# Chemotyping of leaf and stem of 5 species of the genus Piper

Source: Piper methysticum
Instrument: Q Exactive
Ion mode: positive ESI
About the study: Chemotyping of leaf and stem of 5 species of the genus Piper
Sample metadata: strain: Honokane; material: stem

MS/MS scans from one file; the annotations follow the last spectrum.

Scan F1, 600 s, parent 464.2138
436.129 11
418.119 19
285.134 999 C14H21O6+
267.157 16
267.123 228 C14H19O5+
249.112 225 C14H17O4+
225.113 14
221.118 31
207.102 543 C12H15O3+
205.086 13
181.086 623 C10H13O3+
85.029 13
Scan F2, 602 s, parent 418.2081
239.128 500 C13H19O4+
221.118 395 C13H17O3+
203.107 254 C13H15O2+
185.096 214 C13H13O+
167.086 40
161.096 999 C11H13O+
157.101 39
143.086 261 C11H11+
141.070 23
117.070 81 C9H9+
91.055 21
Scan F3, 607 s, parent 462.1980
283.118 699 C14H19O6+
265.107 232 C14H17O5+
247.097 999 C14H15O4+
229.086 263 C14H13O3+
205.086 698 C12H13O3+
201.091 78 C13H13O2+
187.076 383 C12H11O2+
185.060 24
161.060 801 C10H9O2+
147.047 28
135.044 653 C8H7O2+
Scan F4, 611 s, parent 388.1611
388.163 42 precursor
266.087 48 C9H16NO8+
249.061 637 C9H13O8+
231.050 746 C9H11O7+
145.050 781 C6H9O4+
127.039 999 C6H7O3+
109.029 54 C6H5O2+
105.019 188 C3H5O4+
99.045 160 C5H7O2+
97.029 339 C5H5O2+
87.008 62 C3H3O3+
85.029 176 C4H5O2+
81.034 112 C5H5O+
69.034 122 C4H5O+
Scan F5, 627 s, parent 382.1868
220.134 771 C13H18NO2+
202.123 999 C13H16NO+
131.049 556 C9H7O+
72.082 36
Scan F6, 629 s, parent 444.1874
265.107 999 C14H17O5+
247.097 50 C14H15O4+
233.081 31
219.102 39
215.070 49 C13H11O3+
187.076 21
173.060 16
149.060 293 C9H9O2+
131.049 20
123.044 149 C7H7O2+
99.081 14
Scan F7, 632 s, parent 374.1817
374.181 12 precursor
195.102 622 C11H15O3+
180.087 16
177.091 741 C11H13O2+
159.081 999 C11H11O+
145.050 15
131.086 300 C10H11+
117.070 559 C9H9+
91.055 85 C7H7+
85.029 35
Scan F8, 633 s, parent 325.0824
325.082 999 precursor
310.059 126 C16H10N2O5+•
307.069 6
293.056 558 C16H9N2O4+
292.048 218
282.064 60 C15H10N2O4+•
275.045 19
268.061 219 C15H10NO4+
265.061 157 C15H9N2O3+
251.082 8
240.065 7
237.067 50 C14H9N2O2+
Scan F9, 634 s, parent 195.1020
177.092 28
171.959 32
159.081 449 C11H11O+
153.948 28
151.097 21
133.086 126
131.086 797 C10H11+
117.070 999 C9H9+
116.968 169
109.959 83
107.071 24
105.001 25
91.055 316 C7H7+
89.060 394
Scan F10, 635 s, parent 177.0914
177.091 19 precursor
159.081 286 C11H11O+
158.962 12
153.956 18
146.961 34
135.946 22
131.086 999 C10H11+
129.070 20
128.951 66
118.087 74
117.070 837 C9H9+
114.972 11
103.039 24
91.055 129 C7H7+
Scan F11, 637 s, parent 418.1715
418.173 11 precursor
239.092 451 C12H15O5+
221.081 999 C12H13O4+
203.071 626 C12H11O3+
180.087 15
175.076 133 C11H11O2+
161.060 371 C10H9O2+
145.065 18
145.050 12
135.044 417 C8H7O2+
85.029 32
Scan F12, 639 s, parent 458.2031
279.123 999 C15H19O5+
261.112 70 C15H17O4+
247.097 28
243.102 12
233.118 14
229.086 45 C14H13O3+
201.091 15
187.076 14
163.076 465 C10H11O2+
155.071 18
153.055 12
137.060 306 C8H9O2+
131.049 47 C9H7O+
85.029 16

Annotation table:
F1 (464.2138): Ion formula probably C20H34NO11+.
F2 (418.2081): C19H32NO9+; most likely C19H28O9 as [M+NH4]+. No structure assigned.
F3 (462.1980): C20H32NO11+; most likely C20H28O11 as [M+NH4]+. No structure assigned.
Possible structures for C20H28O11 [M+NH4]+ (probability): O=C(O)CC(O)CC(CCc1ccc2c(c1)OCO2)OC1OC(CO)C(O)C(O)C1O (in silico), p=7%; O=C(O)CC(CC(O)CCc1ccc2c(c1)OCO2)OC1OC(CO)C(O)C(O)C1O (in silico), p=4%; other, p=89%
F4 (388.1611): C17H26NO9+; most likely C17H22O9 as [M+NH4]+. No structure assigned.
Possible structures for C17H22O9 [M+NH4]+ (probability): O=C(O)CC(=O)OCC1OC(OCCc2ccccc2)C(O)C(O)C1O (in silico), p=19%; other, p=81%
F5 (382.1868): C19H28NO7+; most likely C19H27NO7 as [M+H]+. No structure assigned.
F6 (444.1874): C20H30NO10+; most likely C20H26O10 as [M+NH4]+. No structure assigned.
F7 (374.1817): C17H28NO8+; most likely C17H24O8 as [M+NH4]+. No structure assigned. Likely class: Fatty Acyls.
Possible structures for C17H24O8 [M+NH4]+ (probability): Benzenepentanoic acid, beta-(hexopyranosyloxy)-, O=C(O)CC(CCc1ccccc1)OC1OC(CO)C(O)C(O)C1O, p=11%; other, p=89%
F8 (325.0824): C17H13N2O5+; most likely C17H12N2O5 as [M+H]+. No structure assigned.
F9 (195.1020): Ion formula C11H15O3+; adduct and structure open.
F10 (177.0914): Ion formula C11H13O2+; adduct and structure open. May be an in-source fragment of F7.
F11 (418.1715): C18H28NO10+; most likely C18H24O10 as [M+NH4]+. No structure assigned.
F12 (458.2031): C21H32NO10+; most likely C21H28O10 as [M+NH4]+. No structure assigned.
